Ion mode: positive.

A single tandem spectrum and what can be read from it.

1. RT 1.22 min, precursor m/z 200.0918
**+++ (above 33% of base peak)** 128.951 138.091 [C8H12NO+]
**++ (8-33%)** 55.935 88.968 135.945 136.075 [C8H10NO+] 140.071 [C7H10NO2+] 141.054 [C7H9O3+] 146.961 153.956 158.961 165.055 [C9H9O3+] 176.981 182.081 [C9H12NO3+]
**+ (below 8%)** 74.097 84.081 107.951 113.964 114.972 125.961 131.974 139.075 139.095 154.087 [C8H12NO2+] 155.975 177.957 183.066 [C9H11O4+] 200.092 [C9H14NO4+ (precursor)]

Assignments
1 (200.0918): Composition C9H14NO4+; not identified further. Another ion of the same compound would help confirm this.
